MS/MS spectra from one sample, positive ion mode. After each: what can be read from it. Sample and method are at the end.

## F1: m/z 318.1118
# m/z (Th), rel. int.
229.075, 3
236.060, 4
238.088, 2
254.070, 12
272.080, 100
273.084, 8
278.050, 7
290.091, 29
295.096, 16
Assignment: Not annotated. Observed at 3.0 min.

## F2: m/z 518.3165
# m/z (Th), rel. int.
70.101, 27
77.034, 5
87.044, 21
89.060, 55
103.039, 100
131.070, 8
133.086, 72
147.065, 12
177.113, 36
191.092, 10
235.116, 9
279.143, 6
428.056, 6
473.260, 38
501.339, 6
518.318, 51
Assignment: C22H48NO12+; most likely C22H44O12 as [M+NH4]+. No structure assigned. Observed at 3.0 min.
Annotated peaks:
518.318: precursor
473.260: C20H41O12+
279.143: C12H23O7+
235.116: C10H19O6+
191.092: C8H15O5+
177.113: C8H17O4+
147.065: C6H11O4+
133.086: C6H13O3+
131.070: C6H11O3+
103.039: C4H7O3+
89.060: C4H9O2+
87.044: C4H7O2+
Chance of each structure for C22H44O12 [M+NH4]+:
CCOC(=O)COCCOCCOCCOCCOCCOCCOCCOCCOCCO (in silico) (0.20)
COC(=O)CCOCCOCCOCCOCCOCCOCCOCCOCCOCCO (0.03)
other (0.77)

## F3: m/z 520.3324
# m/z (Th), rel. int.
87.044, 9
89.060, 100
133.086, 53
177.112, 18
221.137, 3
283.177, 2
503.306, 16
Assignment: [M+NH4]+ of undecaethylene glycol (C22H46O12); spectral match. OCCOCCOCCOCCOCCOCCOCCOCCOCCOCCOCCO. Observed at 3.1 min.
Annotated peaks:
503.306: C22H47O12+
221.137: C10H21O5+ from *CCOCCOCCOCCOCCO
177.112: C8H17O4+ from *CCOCCOCCOCCO
133.086: C6H13O3+ from *CCOCCOCCO
89.060: C4H9O2+ from *CCOCCO
87.044: C4H7O2+

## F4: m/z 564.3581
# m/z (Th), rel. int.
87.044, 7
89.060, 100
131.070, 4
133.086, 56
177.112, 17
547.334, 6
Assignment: Neutral formula C24H50O13 ([M+NH4]+); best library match dodecaethylene glycol, SMILES OCCOCCOCCOCCOCCOCCOCCOCCOCCOCCOCCOCCO. Observed at 3.2 min.
Annotated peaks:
177.112: C8H17O4+ from *CCOCCOCCOCCO
133.086: C6H13O3+ from *CCOCCOCCO
131.070: C6H11O3+
89.060: C4H9O2+ from *CCOCCO
87.044: C4H7O2+

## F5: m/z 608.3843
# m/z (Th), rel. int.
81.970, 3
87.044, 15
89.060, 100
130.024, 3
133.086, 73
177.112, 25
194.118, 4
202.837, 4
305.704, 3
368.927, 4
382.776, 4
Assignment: Best structure, with high confidence: HO-PEG13-OH, OCCOCCOCCOCCOCCOCCOCCOCCOCCOCCOCCOCCOCCO (C26H54O14, [M+NH4]+). Observed at 3.3 min.
Annotated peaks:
177.112: C8H17O4+ from *CCOCCOCCOCCO
133.086: C6H13O3+ from *CCOCCOCCO
89.060: C4H9O2+ from *CCOCCO
87.044: C4H7O2+
Chance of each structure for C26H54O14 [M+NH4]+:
HO-PEG13-OH, OCCOCCOCCOCCOCCOCCOCCOCCOCCOCCOCCOCCOCCO (0.96)
other (0.04)

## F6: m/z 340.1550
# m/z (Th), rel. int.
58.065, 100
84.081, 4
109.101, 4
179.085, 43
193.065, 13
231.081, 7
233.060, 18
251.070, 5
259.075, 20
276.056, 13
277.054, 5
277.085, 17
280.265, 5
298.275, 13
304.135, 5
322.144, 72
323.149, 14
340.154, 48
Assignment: Composition C20H22NO4+; not identified further. Observed at 3.3 min.
Annotated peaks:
340.154: precursor
322.144: C20H20NO3+
277.085: C18H13O3+
259.075: C18H11O2+
251.070: C16H11O3+
231.081: C17H11O+
193.065: C14H9O+
179.085: C14H11+
109.101: C8H13+
84.081: C5H10N+
58.065: C3H8N+

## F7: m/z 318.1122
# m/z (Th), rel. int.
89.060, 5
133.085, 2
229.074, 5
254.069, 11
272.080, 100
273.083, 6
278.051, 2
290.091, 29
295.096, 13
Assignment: No annotation. Observed at 3.4 min.

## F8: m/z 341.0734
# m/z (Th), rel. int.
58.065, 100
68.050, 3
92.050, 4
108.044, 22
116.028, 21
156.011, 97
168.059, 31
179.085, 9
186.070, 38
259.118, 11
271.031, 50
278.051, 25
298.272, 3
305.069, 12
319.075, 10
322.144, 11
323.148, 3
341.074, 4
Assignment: C13H17N4O3S2+; most likely C13H16N4O3S2 as [M+H]+. No structure assigned. Observed at 3.5 min.
Annotated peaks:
341.074: precursor
305.069: C13H13N4O3S+
278.051: C8H14N4O3S2+•
271.031: C9H11N4O2S2+
259.118: C13H15N4O2+
186.070: C7H12N3OS+
168.059: C7H10N3S+
156.011: C6H6NO2S+
116.028: C3H6N3S+
108.044: C6H6NO+
58.065: C3H8N+

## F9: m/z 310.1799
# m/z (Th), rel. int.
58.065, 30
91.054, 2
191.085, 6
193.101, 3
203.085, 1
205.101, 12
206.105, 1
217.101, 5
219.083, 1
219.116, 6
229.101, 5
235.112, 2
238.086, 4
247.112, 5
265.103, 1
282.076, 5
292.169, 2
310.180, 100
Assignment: Composition C20H24NO2+; not identified further. Observed at 3.6 min.
Annotated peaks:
310.180: precursor
292.169: C20H22NO+
247.112: C18H15O+
238.086: C15H12NO2+
235.112: C17H15O+
229.101: C18H13+
219.116: C17H15+
217.101: C17H13+
205.101: C16H13+
193.101: C15H13+
191.085: C15H11+
91.054: C7H7+
58.065: C3H8N+

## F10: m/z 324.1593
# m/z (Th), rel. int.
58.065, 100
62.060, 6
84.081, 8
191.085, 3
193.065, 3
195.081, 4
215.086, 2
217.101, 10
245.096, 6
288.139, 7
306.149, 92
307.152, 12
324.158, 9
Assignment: C20H22NO3+; most likely C20H21NO3 as [M+H]+. No structure assigned. Observed at 3.7 min.
Annotated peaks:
324.158: precursor
306.149: C20H20NO2+
288.139: C20H18NO+
245.096: C18H13O+
217.101: C17H13+
195.081: C14H11O+
84.081: C5H10N+
62.060: C2H8NO+
58.065: C3H8N+

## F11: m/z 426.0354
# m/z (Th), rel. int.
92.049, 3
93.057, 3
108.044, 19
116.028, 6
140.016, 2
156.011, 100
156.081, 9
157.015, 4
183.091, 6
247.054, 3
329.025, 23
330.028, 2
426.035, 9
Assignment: C15H16N5O4S3+; most likely C15H15N5O4S3 as [M+H]+. No structure assigned. Observed at 3.9 min.
Annotated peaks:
426.035: precursor
329.025: C10H11N5O4S2+•
156.081: C11H10N+
156.011: C6H6NO2S+
116.028: C3H6N3S+
108.044: C6H6NO+
Chance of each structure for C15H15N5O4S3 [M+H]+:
Cc1nnc(NS(=O)(=O)c2ccc(NS(=O)(=O)c3ccc(N)cc3)cc2)s1 (in silico) (0.22)
other (0.78)

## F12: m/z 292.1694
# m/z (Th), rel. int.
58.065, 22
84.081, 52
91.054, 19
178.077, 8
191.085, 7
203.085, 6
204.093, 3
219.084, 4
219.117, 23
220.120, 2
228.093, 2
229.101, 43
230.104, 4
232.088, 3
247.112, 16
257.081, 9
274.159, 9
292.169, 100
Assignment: C20H22NO+; most likely C20H21NO as [M+H]+. No structure assigned. Observed at 4.0 min.
Annotated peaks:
292.169: precursor
274.159: C20H20N+
247.112: C18H15O+
229.101: C18H13+
219.117: C17H15+
203.085: C16H11+
191.085: C15H11+
178.077: C14H10+•
91.054: C7H7+
84.081: C5H10N+
58.065: C3H8N+
Chance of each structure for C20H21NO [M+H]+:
CN(C)CCC=C1c2ccccc2C2OC2c2ccccc21 (0.24)
CN(C)CCC=C1c2ccccc2CC(=O)c2ccccc21 (in silico) (0.14)
other (0.62)

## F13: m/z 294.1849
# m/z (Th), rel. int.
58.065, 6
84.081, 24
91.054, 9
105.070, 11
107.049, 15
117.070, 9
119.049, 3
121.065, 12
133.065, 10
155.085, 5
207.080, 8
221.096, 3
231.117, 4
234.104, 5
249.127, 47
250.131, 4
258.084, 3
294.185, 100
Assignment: C20H24NO+; most likely C20H23NO as [M+H]+. No structure assigned. Observed at 4.0 min.
Annotated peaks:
294.185: precursor
249.127: C18H17O+
231.117: C18H15+
221.096: C16H13O+
207.080: C15H11O+
155.085: C12H11+
133.065: C9H9O+
121.065: C8H9O+
119.049: C8H7O+
117.070: C9H9+
107.049: C7H7O+
105.070: C8H9+
91.054: C7H7+
84.081: C5H10N+
58.065: C3H8N+

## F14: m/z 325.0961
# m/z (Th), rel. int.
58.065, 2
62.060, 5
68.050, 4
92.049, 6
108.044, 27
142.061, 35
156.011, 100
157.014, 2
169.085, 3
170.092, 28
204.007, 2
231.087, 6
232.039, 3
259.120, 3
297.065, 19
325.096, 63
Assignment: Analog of sulfacytine (CCn1ccc(NS(=O)(=O)c2ccc(N)cc2)nc1=O); mass difference +30.0106, +CH2O. (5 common, 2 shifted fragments) Likely C13H16N4O4S, observed as [M+H]+. The scaffold is a hypothesis. Observed at 4.3 min.
Annotated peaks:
325.096: precursor
170.092: C7H12N3O2+
156.011: C6H6NO2S+
142.061: C5H8N3O2+
108.044: C6H6NO+
92.049: C6H6N+
68.050: C4H6N+

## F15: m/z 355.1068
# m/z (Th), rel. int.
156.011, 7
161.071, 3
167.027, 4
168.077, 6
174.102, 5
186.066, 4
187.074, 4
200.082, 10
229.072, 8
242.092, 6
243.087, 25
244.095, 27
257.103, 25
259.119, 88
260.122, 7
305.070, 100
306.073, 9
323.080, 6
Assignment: C14H19N4O5S+; most likely C14H18N4O5S as [M+H]+. No structure assigned. Observed at 4.3 min.
Annotated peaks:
323.080: C13H15N4O4S+
305.070: C13H13N4O3S+
259.119: C13H15N4O2+
257.103: C13H13N4O2+
244.095: C12H12N4O2+•
243.087: C12H11N4O2+
242.092: C13H12N3O2+
229.072: C11H9N4O2+
200.082: C11H10N3O+
186.066: C10H8N3O+
174.102: C10H12N3+
168.077: C7H10N3O2+
167.027: C7H7N2OS+
156.011: C6H6NO2S+

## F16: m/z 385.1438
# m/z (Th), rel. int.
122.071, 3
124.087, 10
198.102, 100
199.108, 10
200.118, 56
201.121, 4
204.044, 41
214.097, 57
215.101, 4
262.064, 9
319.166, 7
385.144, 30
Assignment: C18H21N6O2S+; most likely C18H20N6O2S as [M+H]+. No structure assigned. Observed at 4.4 min.
Annotated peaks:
385.144: precursor
319.166: C18H19N6+
262.064: C12H12N3O2S+
214.097: C12H12N3O+
200.118: C12H14N3+
124.087: C6H10N3+
Chance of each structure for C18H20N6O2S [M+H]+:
Cc1cc(C)nc(Nc2ccc(S(=O)(=O)Nc3nc(C)cc(C)n3)cc2)n1 (in silico) (0.23)
other (0.77)

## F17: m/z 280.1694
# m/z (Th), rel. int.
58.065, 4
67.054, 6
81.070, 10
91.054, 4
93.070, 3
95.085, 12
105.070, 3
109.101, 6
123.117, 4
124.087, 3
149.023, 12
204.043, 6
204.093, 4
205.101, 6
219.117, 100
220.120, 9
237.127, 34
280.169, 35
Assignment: Composition C19H22NO+; not identified further. Observed at 4.4 min.
Annotated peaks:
280.169: precursor
237.127: C17H17O+
219.117: C17H15+
205.101: C16H13+
109.101: C8H13+
95.085: C7H11+
81.070: C6H9+
67.054: C5H7+
58.065: C3H8N+

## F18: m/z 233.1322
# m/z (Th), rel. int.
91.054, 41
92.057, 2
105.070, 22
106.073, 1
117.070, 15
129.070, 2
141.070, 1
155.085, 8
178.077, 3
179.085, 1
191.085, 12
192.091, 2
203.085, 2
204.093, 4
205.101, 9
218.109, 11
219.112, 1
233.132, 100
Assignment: Composition C18H17+; not identified further. Observed at 4.6 min.
Annotated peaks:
233.132: precursor
218.109: C17H14+•
205.101: C16H13+
191.085: C15H11+
155.085: C12H11+
129.070: C10H9+
117.070: C9H9+
105.070: C8H9+
91.054: C7H7+

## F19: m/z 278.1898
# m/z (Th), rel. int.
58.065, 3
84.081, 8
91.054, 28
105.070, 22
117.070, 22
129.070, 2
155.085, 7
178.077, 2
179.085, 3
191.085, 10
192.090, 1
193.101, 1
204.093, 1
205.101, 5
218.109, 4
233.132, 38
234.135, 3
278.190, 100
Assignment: C20H23N, seen as [M+H]+. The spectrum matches Amitriptyline, CN(C)CCC=C1c2ccccc2CCc2ccccc21 (MSI level 2). Observed at 4.6 min.
Annotated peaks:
278.190: precursor
233.132: C18H17+
218.109: C17H14+•
205.101: C16H13+ from *C=C1c2ccccc2CCc2ccccc21
193.101: C15H13+
191.085: C15H11+
179.085: C14H11+
155.085: C12H11+
129.070: C10H9+
117.070: C9H9+
105.070: C8H9+
91.054: C7H7+ benzyl/tropylium
84.081: C5H10N+
58.065: C3H8N+ dimethyliminium

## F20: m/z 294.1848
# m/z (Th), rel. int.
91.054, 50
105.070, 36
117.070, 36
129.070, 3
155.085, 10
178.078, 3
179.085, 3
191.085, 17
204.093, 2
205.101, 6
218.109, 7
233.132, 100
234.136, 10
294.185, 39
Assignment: Composition C20H24NO+; not identified further. Class: Dibenzocycloheptenes. Observed at 4.7 min.
Annotated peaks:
294.185: precursor
233.132: C18H17+
205.101: C16H13+
191.085: C15H11+
155.085: C12H11+
117.070: C9H9+
105.070: C8H9+
91.054: C7H7+

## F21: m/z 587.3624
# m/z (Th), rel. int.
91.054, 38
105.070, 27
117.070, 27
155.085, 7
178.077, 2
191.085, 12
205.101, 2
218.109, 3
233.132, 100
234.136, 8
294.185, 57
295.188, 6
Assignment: Composition C40H47N2O2+; not identified further. Observed at 4.7 min.
Annotated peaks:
294.185: C20H24NO+
233.132: C18H17+
191.085: C15H11+
155.085: C12H11+
117.070: C9H9+
105.070: C8H9+
91.054: C7H7+

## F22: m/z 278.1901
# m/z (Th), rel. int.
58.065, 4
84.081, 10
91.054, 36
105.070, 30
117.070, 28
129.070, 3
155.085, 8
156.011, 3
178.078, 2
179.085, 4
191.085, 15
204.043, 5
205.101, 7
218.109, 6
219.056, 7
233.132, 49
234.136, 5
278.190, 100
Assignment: C20H23N, seen as [M+H]+. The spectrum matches Amitriptyline, CN(C)CCC=C1c2ccccc2CCc2ccccc21 (MSI level 2). Observed at 5.1 min.
Annotated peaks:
278.190: precursor
233.132: C18H17+
218.109: C17H14+•
205.101: C16H13+ from *C=C1c2ccccc2CCc2ccccc21
191.085: C15H11+
179.085: C14H11+
155.085: C12H11+
129.070: C10H9+
117.070: C9H9+
105.070: C8H9+
91.054: C7H7+ benzyl/tropylium
84.081: C5H10N+
58.065: C3H8N+ dimethyliminium

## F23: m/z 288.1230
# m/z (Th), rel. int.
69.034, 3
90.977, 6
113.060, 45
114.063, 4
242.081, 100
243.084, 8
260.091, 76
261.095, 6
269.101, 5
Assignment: C16H18NO4+; most likely C16H17NO4 as [M+H]+. No structure assigned. Observed at 5.1 min.
Annotated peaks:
260.091: C14H14NO4+
242.081: C14H12NO3+
113.060: C6H9O2+

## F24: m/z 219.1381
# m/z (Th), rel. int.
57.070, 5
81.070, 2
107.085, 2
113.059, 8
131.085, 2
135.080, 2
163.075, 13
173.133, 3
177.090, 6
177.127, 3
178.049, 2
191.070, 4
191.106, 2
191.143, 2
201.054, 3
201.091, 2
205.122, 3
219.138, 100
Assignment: Composition C14H19O2+; not identified further. Observed at 5.2 min.
Annotated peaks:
219.138: precursor
205.122: C13H17O2+
191.143: C13H19O+
191.106: C12H15O2+
177.127: C12H17O+
177.090: C11H13O2+
173.133: C13H17+
163.075: C10H11O2+
135.080: C9H11O+
131.085: C10H11+
113.059: C6H9O2+
107.085: C8H11+
81.070: C6H9+
57.070: C4H9+

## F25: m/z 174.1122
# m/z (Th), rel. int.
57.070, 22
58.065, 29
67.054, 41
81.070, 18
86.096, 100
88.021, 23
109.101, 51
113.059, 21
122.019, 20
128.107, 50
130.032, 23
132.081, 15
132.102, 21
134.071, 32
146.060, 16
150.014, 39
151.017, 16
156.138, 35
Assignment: C8H16NO3+; most likely C8H15NO3 as [M+H]+. No structure assigned. Observed at 5.2 min.
Annotated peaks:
132.102: C6H14NO2+
128.107: C7H14NO+
113.059: C6H9O2+
86.096: C5H12N+
81.070: C6H9+
67.054: C5H7+
58.065: C3H8N+
57.070: C4H9+
Chance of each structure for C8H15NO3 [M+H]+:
N-acetyl-l-leucine, CC(=O)NC(CC(C)C)C(=O)O (0.40)
N-Acetyl-allo-isoleucine, CCC(C)C(NC(C)=O)C(=O)O (0.05)
N-acetyl-d-norleucine, CCCCC(NC(C)=O)C(=O)O (0.05)
other (0.50)

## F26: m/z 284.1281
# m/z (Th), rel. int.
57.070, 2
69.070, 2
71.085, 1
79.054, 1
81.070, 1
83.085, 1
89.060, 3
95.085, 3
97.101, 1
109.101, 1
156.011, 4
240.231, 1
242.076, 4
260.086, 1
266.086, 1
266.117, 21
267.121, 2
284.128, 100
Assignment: C17H18NO3+; most likely C17H17NO3 as [M+H]+. No structure assigned. Observed at 5.3 min.
Annotated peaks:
284.128: precursor
266.117: C17H16NO2+
109.101: C8H13+
97.101: C7H13+
95.085: C7H11+
83.085: C6H11+
81.070: C6H9+
79.054: C6H7+
71.085: C5H11+
69.070: C5H9+
57.070: C4H9+
Chance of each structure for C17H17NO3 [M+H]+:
Coumarin 334, CC(=O)c1cc2cc3c4c(c2oc1=O)CCCN4CCC3 (0.44)
Azanthromicin A, Cc1cc2c(c(C)n1)C(=O)c1c(ccc(C)c1O)C2(C)O (0.03)
other (0.53)

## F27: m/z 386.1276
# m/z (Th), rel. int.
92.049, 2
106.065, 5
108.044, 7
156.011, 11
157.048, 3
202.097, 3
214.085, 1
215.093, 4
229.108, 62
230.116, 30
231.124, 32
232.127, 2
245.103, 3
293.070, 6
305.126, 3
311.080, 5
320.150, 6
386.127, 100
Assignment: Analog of Sulfapyrazole (Cc1cc(NS(=O)(=O)c2ccc(N)cc2)n(-c2ccccc2)n1); mass difference +57.0215, +C2H3NO. 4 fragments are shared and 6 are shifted. So [M+H]+ of C18H19N5O3S. Treat the relationship as a lead only. Observed at 5.3 min.
Annotated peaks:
386.127: precursor
293.070: C12H13N4O3S+
231.124: C12H15N4O+
230.116: C12H14N4O+•
229.108: C12H13N4O+
215.093: C11H11N4O+
202.097: C11H12N3O+
156.011: C6H6NO2S+
108.044: C6H6NO+
106.065: C7H8N+
92.049: C6H6N+

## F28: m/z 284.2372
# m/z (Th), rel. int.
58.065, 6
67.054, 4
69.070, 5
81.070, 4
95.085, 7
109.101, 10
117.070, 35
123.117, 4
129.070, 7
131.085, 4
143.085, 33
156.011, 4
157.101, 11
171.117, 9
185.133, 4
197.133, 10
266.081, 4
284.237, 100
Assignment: C20H30N+; most likely C20H29N as [M+H]+. No structure assigned. Observed at 5.3 min.
Annotated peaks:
284.237: precursor
197.133: C15H17+
185.133: C14H17+
171.117: C13H15+
157.101: C12H13+
143.085: C11H11+
131.085: C10H11+
129.070: C10H9+
123.117: C9H15+
117.070: C9H9+
109.101: C8H13+
95.085: C7H11+
81.070: C6H9+
69.070: C5H9+
67.054: C5H7+
58.065: C3H8N+
Chance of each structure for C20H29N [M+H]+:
CN(C)CCC=C1c2ccccc2CCC2CCCCC12 (0.28)
other (0.72)

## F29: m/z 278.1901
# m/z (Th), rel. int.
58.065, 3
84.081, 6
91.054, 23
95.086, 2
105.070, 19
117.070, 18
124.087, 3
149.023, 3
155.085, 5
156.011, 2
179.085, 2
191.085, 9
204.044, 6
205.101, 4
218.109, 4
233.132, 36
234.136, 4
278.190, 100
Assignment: Composition C20H24N+; not identified further. Class: Dibenzocycloheptenes. Observed at 5.4 min.
Annotated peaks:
278.190: precursor
233.132: C18H17+
218.109: C17H14+•
205.101: C16H13+
191.085: C15H11+
179.085: C14H11+
155.085: C12H11+
117.070: C9H9+
105.070: C8H9+
95.086: C7H11+
91.054: C7H7+
84.081: C5H10N+
58.065: C3H8N+

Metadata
Mass spectrometer: Q Exactive
Run type: standard
Method: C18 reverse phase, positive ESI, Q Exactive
Extract: ethyl acetate
Dataset: Chemical and Genetic Fungal Diversity
